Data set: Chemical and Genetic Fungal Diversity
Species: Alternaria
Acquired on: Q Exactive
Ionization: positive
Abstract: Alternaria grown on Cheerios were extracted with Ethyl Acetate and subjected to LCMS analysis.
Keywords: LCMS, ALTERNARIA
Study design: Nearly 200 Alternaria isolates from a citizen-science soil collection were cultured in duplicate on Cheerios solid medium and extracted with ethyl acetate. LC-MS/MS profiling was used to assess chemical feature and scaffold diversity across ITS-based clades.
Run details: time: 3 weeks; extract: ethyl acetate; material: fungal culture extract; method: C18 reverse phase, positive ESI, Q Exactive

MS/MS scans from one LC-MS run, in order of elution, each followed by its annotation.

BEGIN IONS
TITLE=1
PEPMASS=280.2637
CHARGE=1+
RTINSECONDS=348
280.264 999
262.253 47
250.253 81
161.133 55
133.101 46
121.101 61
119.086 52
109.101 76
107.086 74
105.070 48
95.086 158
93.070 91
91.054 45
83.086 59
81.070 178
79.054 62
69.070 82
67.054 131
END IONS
Composition C18H34NO+; not identified further. (p = 0.99).
Assigned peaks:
  67.054 C5H7+
  69.070 C5H9+
  79.054 C6H7+
  81.070 C6H9+
  83.086 C6H11+
  91.054 C7H7+
  93.070 C7H9+
  95.086 C7H11+
  105.070 C8H9+
  107.086 C8H11+
  109.101 C8H13+
  119.086 C9H11+
  133.101 C10H13+
  250.253 C17H32N+ loss of CH2O
  262.253 C18H32N+ loss of H2O
  280.264 precursor

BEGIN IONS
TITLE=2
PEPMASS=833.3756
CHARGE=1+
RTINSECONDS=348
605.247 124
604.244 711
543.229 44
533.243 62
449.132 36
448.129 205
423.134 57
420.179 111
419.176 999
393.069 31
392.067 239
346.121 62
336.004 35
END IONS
Not annotated.

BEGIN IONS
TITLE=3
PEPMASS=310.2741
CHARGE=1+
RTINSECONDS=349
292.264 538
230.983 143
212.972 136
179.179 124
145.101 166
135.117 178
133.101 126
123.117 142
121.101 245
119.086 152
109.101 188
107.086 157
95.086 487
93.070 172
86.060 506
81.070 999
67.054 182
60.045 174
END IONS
Composition C19H36NO2+; not identified further. (p = 1.00).
Assigned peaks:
  60.045 C2H6NO+
  67.054 C5H7+
  81.070 C6H9+
  86.060 C4H8NO+
  93.070 C7H9+
  95.086 C7H11+
  107.086 C8H11+
  109.101 C8H13+
  119.086 C9H11+
  123.117 C9H15+
  133.101 C10H13+
  135.117 C10H15+
  145.101 C11H13+
  179.179 C13H23+
  292.264 C19H34NO+ loss of H2O

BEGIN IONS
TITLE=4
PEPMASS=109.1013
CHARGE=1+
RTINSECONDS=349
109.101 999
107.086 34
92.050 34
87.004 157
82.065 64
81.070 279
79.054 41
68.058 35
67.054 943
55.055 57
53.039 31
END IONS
Composition C8H13+; not identified further. (p = 1.00).
Assigned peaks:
  55.055 C4H7+ loss of C4H6
  67.054 C5H7+ loss of C3H6
  79.054 C6H7+ loss of C2H6
  81.070 C6H9+ loss of C2H4
  109.101 precursor

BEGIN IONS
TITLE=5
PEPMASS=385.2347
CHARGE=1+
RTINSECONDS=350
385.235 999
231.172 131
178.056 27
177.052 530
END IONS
C22H34NaO4+; most likely C22H34O4 as [M+Na]+. No structure assigned. Class: Prenol lipids. (p = 0.97).
Assigned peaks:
  177.052 C8H10NaO3+
  231.172 C14H24NaO+
  385.235 precursor
Possible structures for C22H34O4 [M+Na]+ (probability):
  Bicycloalternarene 5, COC1CCC(=O)C(CC2C(C(C)=CCC=C(C)C)CCC2(C)O)=C1O, p=0.07
  Tricycloalternarene 11b, COC1CCC2=C(CC3C(C(C)CCCC(C)CO)=CCC3(C)O2)C1=O, p=0.05
  Tricycloalternarene 11a, COC1CCC(=O)C2=C1OC1(C)CC=C(C(C)CCCC(C)CO)C1C2, p=0.03
  other, p=0.85

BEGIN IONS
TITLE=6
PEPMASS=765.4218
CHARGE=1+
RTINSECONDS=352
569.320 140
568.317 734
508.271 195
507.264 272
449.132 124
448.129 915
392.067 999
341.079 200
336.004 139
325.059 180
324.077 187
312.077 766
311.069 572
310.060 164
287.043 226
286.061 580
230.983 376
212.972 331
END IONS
Unknown.

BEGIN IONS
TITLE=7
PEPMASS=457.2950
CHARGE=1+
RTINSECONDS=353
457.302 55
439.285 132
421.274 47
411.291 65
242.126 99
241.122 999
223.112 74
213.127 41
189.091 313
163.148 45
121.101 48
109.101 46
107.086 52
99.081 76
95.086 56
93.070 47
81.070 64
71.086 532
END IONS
Composition C28H41O5+; not identified further. (p = 0.99).
Assigned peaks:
  71.086 C5H11+
  81.070 C6H9+
  93.070 C7H9+
  95.086 C7H11+
  99.081 C6H11O+
  107.086 C8H11+
  109.101 C8H13+
  163.148 C12H19+
  189.091 C12H13O2+
  213.127 C15H17O+
  223.112 C16H15O+
  241.122 C16H17O2+
  411.291 C27H39O3+ loss of CH2O2
  421.274 C28H37O3+ loss of 2 H2O
  439.285 C28H39O4+ loss of H2O

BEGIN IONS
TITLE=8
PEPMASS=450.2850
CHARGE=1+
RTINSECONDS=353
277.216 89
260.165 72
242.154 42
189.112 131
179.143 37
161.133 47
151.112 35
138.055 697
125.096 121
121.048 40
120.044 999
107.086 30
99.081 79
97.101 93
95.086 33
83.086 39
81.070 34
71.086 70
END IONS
C25H40NO6+; most likely C25H39NO6 as [M+H]+. No structure assigned. (p = 0.95).
Assigned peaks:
  71.086 C5H11+
  97.101 C7H13+
  99.081 C6H11O+
  120.044 C7H6NO+
  125.096 C8H13O+
  138.055 C7H8NO2+
  161.133 C12H17+
  189.112 C9H17O4+
  242.154 C16H20NO+
  260.165 C16H22NO2+
  277.216 C18H29O2+

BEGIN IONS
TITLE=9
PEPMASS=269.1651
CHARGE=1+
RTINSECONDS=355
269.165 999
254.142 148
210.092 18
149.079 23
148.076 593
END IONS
C17H20N2O, seen as [M+H]+. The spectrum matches Michler`s ketone, CN(C)c1ccc(C(=O)c2ccc(N(C)C)cc2)cc1 (MSI level 2). A positional isomer or stereoisomer could give the same spectrum.
Assigned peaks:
  148.076 C9H10NO+ from *C(=O)c1ccc(N(C)C)cc1
  210.092 C14H12NO+ loss of C3H9N
  254.142 C16H18N2O+•
  269.165 precursor

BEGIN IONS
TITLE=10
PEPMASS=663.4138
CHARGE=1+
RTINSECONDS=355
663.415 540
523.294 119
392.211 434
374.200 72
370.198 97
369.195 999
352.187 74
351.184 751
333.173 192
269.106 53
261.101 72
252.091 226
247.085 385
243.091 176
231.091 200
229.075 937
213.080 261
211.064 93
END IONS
No annotation.

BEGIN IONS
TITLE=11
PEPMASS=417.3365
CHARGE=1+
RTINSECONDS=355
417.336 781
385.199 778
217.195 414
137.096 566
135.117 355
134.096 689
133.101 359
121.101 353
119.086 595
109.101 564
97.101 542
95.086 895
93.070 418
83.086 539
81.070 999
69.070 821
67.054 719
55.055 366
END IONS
Composition C27H45O3+; not identified further. (p = 1.00).
Assigned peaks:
  55.055 C4H7+
  67.054 C5H7+
  69.070 C5H9+
  81.070 C6H9+
  83.086 C6H11+
  93.070 C7H9+
  95.086 C7H11+
  97.101 C7H13+
  109.101 C8H13+
  119.086 C9H11+
  133.101 C10H13+
  135.117 C10H15+
  137.096 C9H13O+
  217.195 C16H25+
  417.336 precursor

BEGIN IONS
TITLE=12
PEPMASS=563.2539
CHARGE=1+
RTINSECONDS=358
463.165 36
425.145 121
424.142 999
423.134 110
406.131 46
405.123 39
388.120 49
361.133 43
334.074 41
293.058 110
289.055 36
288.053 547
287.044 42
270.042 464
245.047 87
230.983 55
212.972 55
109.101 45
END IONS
Unknown.

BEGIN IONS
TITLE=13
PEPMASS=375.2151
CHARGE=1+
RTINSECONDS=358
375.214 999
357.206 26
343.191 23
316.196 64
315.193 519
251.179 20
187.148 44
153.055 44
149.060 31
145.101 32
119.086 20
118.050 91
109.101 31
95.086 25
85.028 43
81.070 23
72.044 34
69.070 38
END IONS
C20H32NaO5+; most likely C20H32O5 as [M+Na]+. No structure assigned. (p = 0.93).
Assigned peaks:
  69.070 C5H9+
  81.070 C6H9+
  85.028 C4H5O2+
  95.086 C7H11+
  109.101 C8H13+
  145.101 C11H13+
  149.060 C9H9O2+
  153.055 C8H9O3+
  187.148 C14H19+
  315.193 C18H28NaO3+ loss of C2H4O2
  375.214 precursor

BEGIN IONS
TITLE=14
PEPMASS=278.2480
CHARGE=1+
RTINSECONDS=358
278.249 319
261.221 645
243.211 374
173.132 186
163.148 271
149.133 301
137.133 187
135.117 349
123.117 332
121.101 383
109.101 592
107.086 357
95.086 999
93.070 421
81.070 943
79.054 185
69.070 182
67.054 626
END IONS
Composition C18H32NO+; not identified further. (p = 0.96).
Assigned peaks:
  67.054 C5H7+
  69.070 C5H9+
  79.054 C6H7+
  81.070 C6H9+
  93.070 C7H9+
  95.086 C7H11+
  107.086 C8H11+
  109.101 C8H13+
  123.117 C9H15+
  135.117 C10H15+
  137.133 C10H17+
  149.133 C11H17+
  163.148 C12H19+
  243.211 C18H27+ loss of H2O + NH3
  261.221 C18H29O+ loss of NH3
  278.249 precursor

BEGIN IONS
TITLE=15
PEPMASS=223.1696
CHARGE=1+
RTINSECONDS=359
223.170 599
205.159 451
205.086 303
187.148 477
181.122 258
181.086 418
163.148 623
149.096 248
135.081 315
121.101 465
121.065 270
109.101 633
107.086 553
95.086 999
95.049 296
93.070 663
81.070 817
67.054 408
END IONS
Composition C14H23O2+; not identified further. (p = 1.00).
Assigned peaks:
  67.054 C5H7+
  81.070 C6H9+
  93.070 C7H9+
  95.049 C6H7O+
  95.086 C7H11+
  107.086 C8H11+
  109.101 C8H13+
  121.065 C8H9O+
  135.081 C9H11O+ loss of C5H12O
  149.096 C10H13O+ loss of C4H10O
  163.148 C12H19+ loss of C2H4O2
  181.122 C11H17O2+ loss of C3H6
  187.148 C14H19+ loss of 2 H2O
  205.159 C14H21O+ loss of H2O
  223.170 precursor

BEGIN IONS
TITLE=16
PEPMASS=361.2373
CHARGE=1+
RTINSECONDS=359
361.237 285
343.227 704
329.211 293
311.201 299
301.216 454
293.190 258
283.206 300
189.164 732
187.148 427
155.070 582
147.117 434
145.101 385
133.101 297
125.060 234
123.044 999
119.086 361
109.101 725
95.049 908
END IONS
Composition C22H33O4+; not identified further. (p = 1.00).
Assigned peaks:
  95.049 C6H7O+
  109.101 C8H13+
  119.086 C9H11+
  123.044 C7H7O2+
  125.060 C7H9O2+
  133.101 C10H13+
  145.101 C11H13+
  147.117 C11H15+
  155.070 C8H11O3+
  187.148 C14H19+
  189.164 C14H21+
  283.206 C20H27O+ loss of C2H6O3
  293.190 C21H25O+ loss of CH8O3
  301.216 C20H29O2+ loss of C2H4O2
  311.201 C21H27O2+ loss of CH6O2
  329.211 C21H29O3+ loss of CH4O
  343.227 C22H31O3+ loss of H2O
  361.237 precursor

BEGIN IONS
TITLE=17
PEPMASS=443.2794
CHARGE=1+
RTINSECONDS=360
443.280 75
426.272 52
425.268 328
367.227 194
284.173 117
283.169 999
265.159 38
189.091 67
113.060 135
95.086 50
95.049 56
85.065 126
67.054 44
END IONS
Composition C27H39O5+; not identified further. (p = 1.00).
Assigned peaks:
  67.054 C5H7+
  85.065 C5H9O+
  95.049 C6H7O+
  95.086 C7H11+
  113.060 C6H9O2+
  189.091 C12H13O2+
  283.169 C19H23O2+
  367.227 C24H31O3+ loss of C3H8O2
  425.268 C27H37O4+ loss of H2O
  443.280 precursor

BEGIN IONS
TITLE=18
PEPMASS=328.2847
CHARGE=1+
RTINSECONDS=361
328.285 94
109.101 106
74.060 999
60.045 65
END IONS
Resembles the [M+H]+ spectrum of 3-hydroxyhexadecanoyl serine (CCCCCCCCCCCCCC(O)CC(=O)NC(CO)C(=O)O, m/z 360.2744); the precursor differs by -O2. (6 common, 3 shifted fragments) Ion C19H38NO3+, neutral C19H37NO3. The formula is firmer than the structure.
Assigned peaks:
  60.045 C2H6NO+
  74.060 C3H8NO+
  109.101 C8H13+
  328.285 precursor

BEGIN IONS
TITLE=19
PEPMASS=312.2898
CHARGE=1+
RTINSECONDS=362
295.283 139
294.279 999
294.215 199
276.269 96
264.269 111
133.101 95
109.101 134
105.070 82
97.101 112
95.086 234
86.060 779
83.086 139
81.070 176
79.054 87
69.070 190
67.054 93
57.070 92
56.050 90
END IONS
Composition C19H38NO2+; not identified further. (p = 1.00).
Assigned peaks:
  56.050 C3H6N+
  57.070 C4H9+
  67.054 C5H7+
  69.070 C5H9+
  79.054 C6H7+
  81.070 C6H9+
  83.086 C6H11+
  86.060 C4H8NO+
  95.086 C7H11+
  97.101 C7H13+
  105.070 C8H9+
  109.101 C8H13+
  133.101 C10H13+
  264.269 C18H34N+ loss of CH4O2
  276.269 C19H34N+ loss of 2 H2O
  294.279 C19H36NO+ loss of H2O

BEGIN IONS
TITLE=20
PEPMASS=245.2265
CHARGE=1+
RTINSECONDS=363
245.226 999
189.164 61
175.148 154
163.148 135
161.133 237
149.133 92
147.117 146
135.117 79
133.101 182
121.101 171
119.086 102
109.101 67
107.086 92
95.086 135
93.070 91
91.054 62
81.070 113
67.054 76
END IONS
Composition C18H29+; not identified further. (p = 1.00).
Assigned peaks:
  67.054 C5H7+
  81.070 C6H9+
  91.054 C7H7+
  93.070 C7H9+
  95.086 C7H11+
  107.086 C8H11+
  109.101 C8H13+
  119.086 C9H11+
  133.101 C10H13+
  135.117 C10H15+
  147.117 C11H15+ loss of C7H14
  149.133 C11H17+ loss of C7H12
  161.133 C12H17+ loss of C6H12
  163.148 C12H19+ loss of C6H10
  175.148 C13H19+ loss of C5H10
  189.164 C14H21+ loss of C4H8
  245.226 precursor

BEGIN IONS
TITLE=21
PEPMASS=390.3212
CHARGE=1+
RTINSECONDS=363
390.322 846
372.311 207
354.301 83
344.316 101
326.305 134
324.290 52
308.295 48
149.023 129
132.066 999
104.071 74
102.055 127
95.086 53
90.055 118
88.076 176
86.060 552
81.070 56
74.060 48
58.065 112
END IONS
C21H44NO5+; most likely C21H43NO5 as [M+H]+. No structure assigned. (p = 0.99).
Assigned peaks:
  58.065 C3H8N+
  74.060 C3H8NO+
  81.070 C6H9+
  86.060 C4H8NO+
  88.076 C4H10NO+
  90.055 C3H8NO2+
  95.086 C7H11+
  102.055 C4H8NO2+
  104.071 C4H10NO2+
  132.066 C5H10NO3+
  308.295 C20H38NO+ loss of CH6O4
  324.290 C20H38NO2+ loss of CH6O3
  326.305 C20H40NO2+ loss of CH2O2 + H2O
  344.316 C20H42NO3+ loss of CH2O2
  354.301 C21H40NO3+ loss of 2 H2O
  372.311 C21H42NO4+ loss of H2O
  390.322 precursor

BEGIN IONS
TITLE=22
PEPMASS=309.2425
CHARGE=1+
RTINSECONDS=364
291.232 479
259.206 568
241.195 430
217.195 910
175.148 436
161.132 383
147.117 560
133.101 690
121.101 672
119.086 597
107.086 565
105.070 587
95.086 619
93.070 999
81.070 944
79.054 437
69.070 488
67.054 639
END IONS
Composition C19H33O3+; not identified further. (p = 1.00).
Assigned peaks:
  67.054 C5H7+
  69.070 C5H9+
  79.054 C6H7+
  81.070 C6H9+
  93.070 C7H9+
  95.086 C7H11+
  105.070 C8H9+
  107.086 C8H11+
  119.086 C9H11+
  133.101 C10H13+
  147.117 C11H15+
  161.132 C12H17+
  175.148 C13H19+
  217.195 C16H25+ loss of C3H8O3
  241.195 C18H25+ loss of CH8O3
  259.206 C18H27O+ loss of CH6O2
  291.232 C19H31O2+ loss of H2O

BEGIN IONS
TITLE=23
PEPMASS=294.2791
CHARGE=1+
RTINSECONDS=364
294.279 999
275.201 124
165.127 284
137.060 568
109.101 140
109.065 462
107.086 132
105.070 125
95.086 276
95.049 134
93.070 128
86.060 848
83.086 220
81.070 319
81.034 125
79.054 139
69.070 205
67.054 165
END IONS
Composition C19H36NO+; not identified further. (p = 0.99).
Assigned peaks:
  67.054 C5H7+
  69.070 C5H9+
  79.054 C6H7+
  81.034 C5H5O+
  81.070 C6H9+
  83.086 C6H11+
  86.060 C4H8NO+
  93.070 C7H9+
  95.049 C6H7O+
  95.086 C7H11+
  105.070 C8H9+
  107.086 C8H11+
  109.065 C7H9O+
  109.101 C8H13+
  165.127 C11H17O+
  294.279 precursor

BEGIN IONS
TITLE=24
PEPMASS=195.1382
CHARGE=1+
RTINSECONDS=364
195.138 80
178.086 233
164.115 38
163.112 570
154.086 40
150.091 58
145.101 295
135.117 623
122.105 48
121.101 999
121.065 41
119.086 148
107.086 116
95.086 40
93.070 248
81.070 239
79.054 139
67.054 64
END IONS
Composition C12H19O2+; not identified further. (p = 1.00).
Assigned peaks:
  67.054 C5H7+
  79.054 C6H7+
  81.070 C6H9+
  93.070 C7H9+
  95.086 C7H11+
  107.086 C8H11+ loss of C4H8O2
  119.086 C9H11+ loss of C3H8O2
  121.065 C8H9O+ loss of C4H10O
  135.117 C10H15+ loss of C2H4O2
  145.101 C11H13+ loss of CH6O2
  163.112 C11H15O+ loss of CH4O
  195.138 precursor

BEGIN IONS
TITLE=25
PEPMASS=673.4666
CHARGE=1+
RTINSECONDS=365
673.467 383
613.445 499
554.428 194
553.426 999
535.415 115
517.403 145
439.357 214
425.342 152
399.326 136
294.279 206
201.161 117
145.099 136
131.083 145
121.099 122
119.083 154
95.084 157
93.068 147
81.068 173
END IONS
Not annotated.

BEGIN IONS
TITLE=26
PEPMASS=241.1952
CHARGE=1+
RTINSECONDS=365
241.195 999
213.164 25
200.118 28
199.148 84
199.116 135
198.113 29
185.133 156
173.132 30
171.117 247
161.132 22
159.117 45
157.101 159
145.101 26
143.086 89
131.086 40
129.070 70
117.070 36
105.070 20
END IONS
Composition C18H25+; not identified further. (p = 0.98).
Assigned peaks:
  105.070 C8H9+
  117.070 C9H9+
  129.070 C10H9+
  131.086 C10H11+
  143.086 C11H11+ loss of C7H14
  145.101 C11H13+ loss of C7H12
  157.101 C12H13+ loss of C6H12
  159.117 C12H15+ loss of C6H10
  161.132 C12H17+ loss of C6H8
  171.117 C13H15+ loss of C5H10
  173.132 C13H17+ loss of C5H8
  185.133 C14H17+ loss of C4H8
  199.148 C15H19+ loss of C3H6
  213.164 C16H21+ loss of C2H4
  241.195 precursor
Possible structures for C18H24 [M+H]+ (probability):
  octadeca-1,3,5,7,9,11,13-heptaene, C=CC=CC=CC=CC=CC=CC=CCCCC, p=0.07
  other, p=0.93

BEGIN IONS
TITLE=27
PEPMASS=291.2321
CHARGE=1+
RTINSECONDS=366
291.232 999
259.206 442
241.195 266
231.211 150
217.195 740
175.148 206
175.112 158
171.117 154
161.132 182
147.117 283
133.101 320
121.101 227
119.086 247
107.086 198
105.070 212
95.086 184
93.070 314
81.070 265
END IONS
Composition C19H31O2+; not identified further. (p = 1.00).
Assigned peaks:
  81.070 C6H9+
  93.070 C7H9+
  95.086 C7H11+
  105.070 C8H9+
  107.086 C8H11+
  119.086 C9H11+
  133.101 C10H13+
  147.117 C11H15+
  161.132 C12H17+
  175.112 C12H15O+
  175.148 C13H19+
  217.195 C16H25+ loss of C3H6O2
  231.211 C17H27+ loss of C2H4O2
  241.195 C18H25+ loss of CH6O2
  259.206 C18H27O+ loss of CH4O
  291.232 precursor

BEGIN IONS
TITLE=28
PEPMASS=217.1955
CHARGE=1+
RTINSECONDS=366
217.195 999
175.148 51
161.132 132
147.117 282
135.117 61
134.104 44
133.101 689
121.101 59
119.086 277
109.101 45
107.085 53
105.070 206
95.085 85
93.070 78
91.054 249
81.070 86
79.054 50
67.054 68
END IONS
Composition C16H25+; not identified further. (p = 0.99).
Assigned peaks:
  67.054 C5H7+
  79.054 C6H7+
  81.070 C6H9+
  91.054 C7H7+
  93.070 C7H9+
  95.085 C7H11+
  105.070 C8H9+
  107.085 C8H11+
  109.101 C8H13+
  119.086 C9H11+ loss of C7H14
  133.101 C10H13+ loss of C6H12
  135.117 C10H15+ loss of C6H10
  147.117 C11H15+ loss of C5H10
  161.132 C12H17+ loss of C4H8
  175.148 C13H19+ loss of C3H6
  217.195 precursor

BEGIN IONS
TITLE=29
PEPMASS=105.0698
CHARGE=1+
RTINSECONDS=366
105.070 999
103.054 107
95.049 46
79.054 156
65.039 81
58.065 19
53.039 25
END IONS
Composition C8H9+; not identified further. (p = 1.00).
Assigned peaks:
  53.039 C4H5+ loss of C4H4
  65.039 C5H5+ loss of C3H4
  79.054 C6H7+ loss of C2H2
  105.070 precursor
